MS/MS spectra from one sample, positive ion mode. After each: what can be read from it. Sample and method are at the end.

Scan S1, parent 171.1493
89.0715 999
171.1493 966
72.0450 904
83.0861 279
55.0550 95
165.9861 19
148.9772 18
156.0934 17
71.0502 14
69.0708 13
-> C9H19N2O+; most likely C9H18N2O as [M+H]+. No structure assigned. Estimated probability 0.91. Retention 4.3 min.
Chance of each structure for C9H18N2O [M+H]+: 3-Cyclohexyl-1,1-dimethylurea, CN(C)C(=O)NC1CCCCC1, p=0.28; not listed, p=0.72
Peaks: 55.0550 = C4H7+; 72.0450 = C3H6NO+ (C6H13N lost); 83.0861 = C6H11+ (C3H8N2O lost); 89.0715 = C3H9N2O+ (C6H10 lost); 171.1493 = C9H19N2O+ (precursor)

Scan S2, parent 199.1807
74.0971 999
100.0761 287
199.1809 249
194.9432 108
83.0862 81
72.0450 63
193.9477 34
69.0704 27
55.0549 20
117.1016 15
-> C11H23N2O+; most likely C11H22N2O as [M+H]+. No structure assigned. Class: Organic carbonic acids and derivatives. Estimated probability 0.96. Retention 4.2 min.
Chance of each structure for C11H22N2O [M+H]+: 3-cyclohexyl-1,1-diethylurea, CCN(CC)C(=O)NC1CCCCC1, p=0.20; not listed, p=0.80
Peaks: 72.0450 = C3H6NO+; 74.0971 = C4H12N+; 83.0862 = C6H11+; 100.0761 = C5H10NO+ (C6H13N lost); 199.1809 = C11H23N2O+ (precursor)

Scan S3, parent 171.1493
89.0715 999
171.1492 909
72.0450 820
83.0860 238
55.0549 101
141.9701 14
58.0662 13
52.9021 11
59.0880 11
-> C9H19N2O+; most likely C9H18N2O as [M+H]+. No structure assigned. Estimated probability 0.90. Retention 4.5 min.
Chance of each structure for C9H18N2O [M+H]+: 3-Cyclohexyl-1,1-dimethylurea, CN(C)C(=O)NC1CCCCC1, p=0.28; not listed, p=0.72
Peaks: 55.0549 = C4H7+; 72.0450 = C3H6NO+ (C6H13N lost); 83.0860 = C6H11+ (C3H8N2O lost); 89.0715 = C3H9N2O+ (C6H10 lost); 171.1492 = C9H19N2O+ (precursor)

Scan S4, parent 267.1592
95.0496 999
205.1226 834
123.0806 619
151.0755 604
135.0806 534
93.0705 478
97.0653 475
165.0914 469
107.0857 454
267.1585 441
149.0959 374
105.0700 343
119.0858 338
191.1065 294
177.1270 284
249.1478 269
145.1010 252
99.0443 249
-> The ion is C15H23O4+. Estimated probability 1.00. Retention 4.5 min.
Peaks: 93.0705 = C7H9+; 95.0496 = C6H7O+; 97.0653 = C6H9O+; 99.0443 = C5H7O2+; 105.0700 = C8H9+; 107.0857 = C8H11+; 119.0858 = C9H11+; 123.0806 = C8H11O+; 135.0806 = C9H11O+; 145.1010 = C11H13+; 149.0959 = C10H13O+; 151.0755 = C9H11O2+; 165.0914 = C10H13O2+; 177.1270 = C12H17O+ (C3H6O3 lost); 191.1065 = C12H15O2+ (C3H8O2 lost); 205.1226 = C13H17O2+ (C2H6O2 lost); 267.1585 = C15H23O4+ (precursor)

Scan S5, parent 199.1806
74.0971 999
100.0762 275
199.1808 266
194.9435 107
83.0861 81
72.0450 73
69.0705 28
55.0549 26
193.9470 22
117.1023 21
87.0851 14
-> C11H23N2O+; most likely C11H22N2O as [M+H]+. No structure assigned. Class: Organic carbonic acids and derivatives. Estimated probability 0.96. Retention 4.4 min.
Chance of each structure for C11H22N2O [M+H]+: 3-cyclohexyl-1,1-diethylurea, CCN(CC)C(=O)NC1CCCCC1, p=0.20; not listed, p=0.80
Peaks: 72.0450 = C3H6NO+; 74.0971 = C4H12N+; 83.0861 = C6H11+; 100.0762 = C5H10NO+ (C6H13N lost); 199.1808 = C11H23N2O+ (precursor)

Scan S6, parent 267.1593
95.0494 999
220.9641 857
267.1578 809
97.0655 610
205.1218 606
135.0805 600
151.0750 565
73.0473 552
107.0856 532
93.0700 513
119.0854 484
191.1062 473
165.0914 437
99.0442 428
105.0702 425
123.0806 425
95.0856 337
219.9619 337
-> The ion is C15H23O4+. Estimated probability 0.99. Retention 4.4 min.
Peaks: 93.0700 = C7H9+; 95.0494 = C6H7O+; 95.0856 = C7H11+; 97.0655 = C6H9O+; 99.0442 = C5H7O2+; 105.0702 = C8H9+; 107.0856 = C8H11+; 119.0854 = C9H11+; 123.0806 = C8H11O+; 135.0805 = C9H11O+; 151.0750 = C9H11O2+; 165.0914 = C10H13O2+; 191.1062 = C12H15O2+ (C3H8O2 lost); 267.1578 = C15H23O4+ (precursor)

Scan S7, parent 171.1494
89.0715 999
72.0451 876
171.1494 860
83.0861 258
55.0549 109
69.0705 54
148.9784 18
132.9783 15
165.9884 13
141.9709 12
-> C9H19N2O+; most likely C9H18N2O as [M+H]+. No structure assigned. Estimated probability 0.90. Retention 4.2 min.
Chance of each structure for C9H18N2O [M+H]+: 3-Cyclohexyl-1,1-dimethylurea, CN(C)C(=O)NC1CCCCC1, p=0.28; not listed, p=0.72
Peaks: 55.0549 = C4H7+; 69.0705 = C5H9+; 72.0451 = C3H6NO+ (C6H13N lost); 83.0861 = C6H11+ (C3H8N2O lost); 89.0715 = C3H9N2O+ (C6H10 lost); 171.1494 = C9H19N2O+ (precursor)

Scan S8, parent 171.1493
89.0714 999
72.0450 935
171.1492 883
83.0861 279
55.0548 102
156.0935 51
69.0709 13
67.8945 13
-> C9H19N2O+; most likely C9H18N2O as [M+H]+. No structure assigned. Estimated probability 0.90. Retention 4.4 min.
Chance of each structure for C9H18N2O [M+H]+: 3-Cyclohexyl-1,1-dimethylurea, CN(C)C(=O)NC1CCCCC1, p=0.28; not listed, p=0.72
Peaks: 55.0548 = C4H7+; 72.0450 = C3H6NO+ (C6H13N lost); 83.0861 = C6H11+ (C3H8N2O lost); 89.0714 = C3H9N2O+ (C6H10 lost); 171.1492 = C9H19N2O+ (precursor)

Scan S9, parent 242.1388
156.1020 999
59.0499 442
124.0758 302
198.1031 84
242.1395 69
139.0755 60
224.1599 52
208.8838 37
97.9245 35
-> The ion is C12H20NO4+. Estimated probability 1.00. Retention 4.2 min.
Peaks: 59.0499 = C3H7O+; 124.0758 = C7H10NO+; 139.0755 = C8H11O2+; 156.1020 = C8H14NO2+ (C4H6O2 lost); 242.1395 = C12H20NO4+ (precursor)

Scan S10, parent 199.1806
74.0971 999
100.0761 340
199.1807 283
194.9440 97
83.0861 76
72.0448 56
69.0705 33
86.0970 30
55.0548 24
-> C11H23N2O+; most likely C11H22N2O as [M+H]+. No structure assigned. Class: Organic carbonic acids and derivatives. Estimated probability 0.96. Retention 4.5 min.
Chance of each structure for C11H22N2O [M+H]+: 3-cyclohexyl-1,1-diethylurea, CCN(CC)C(=O)NC1CCCCC1, p=0.20; not listed, p=0.80
Peaks: 72.0448 = C3H6NO+; 74.0971 = C4H12N+; 83.0861 = C6H11+; 100.0761 = C5H10NO+ (C6H13N lost); 199.1807 = C11H23N2O+ (precursor)

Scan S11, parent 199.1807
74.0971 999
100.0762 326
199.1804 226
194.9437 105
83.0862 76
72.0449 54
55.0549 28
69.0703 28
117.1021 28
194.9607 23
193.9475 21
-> C11H23N2O+; most likely C11H22N2O as [M+H]+. No structure assigned. Class: Organic carbonic acids and derivatives. Estimated probability 0.96. Retention 4.3 min.
Chance of each structure for C11H22N2O [M+H]+: 3-cyclohexyl-1,1-diethylurea, CCN(CC)C(=O)NC1CCCCC1, p=0.20; not listed, p=0.80
Peaks: 72.0449 = C3H6NO+; 74.0971 = C4H12N+; 83.0862 = C6H11+; 100.0762 = C5H10NO+ (C6H13N lost); 199.1804 = C11H23N2O+ (precursor)

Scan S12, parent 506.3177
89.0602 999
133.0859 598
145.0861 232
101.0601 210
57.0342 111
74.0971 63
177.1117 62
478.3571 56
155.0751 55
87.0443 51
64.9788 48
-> C21H48NO12+; most likely C21H44O12 as [M+NH4]+. No structure assigned. Estimated probability 0.96. Retention 4.3 min.
Chance of each structure for C21H44O12 [M+NH4]+: OCCOCCOCCOCCOCCOCC(O)COCCOCCOCCOCCO (in silico), p=0.06; OCCOCCOCCOCCOCCOCCOCC(O)COCCOCCOCCO (in silico), p=0.06; not listed, p=0.88
Peaks: 57.0342 = C3H5O+; 87.0443 = C4H7O2+; 89.0602 = C4H9O2+; 101.0601 = C5H9O2+; 133.0859 = C6H13O3+; 145.0861 = C7H13O3+; 177.1117 = C8H17O4+

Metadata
Source: Synechocystis sp. PCC 6803 substr. GT-T
MS platform: Q Exactive HF
Setting: shaking flask culture
Extract: solid phase extraction
Material: culture supernatant
Study: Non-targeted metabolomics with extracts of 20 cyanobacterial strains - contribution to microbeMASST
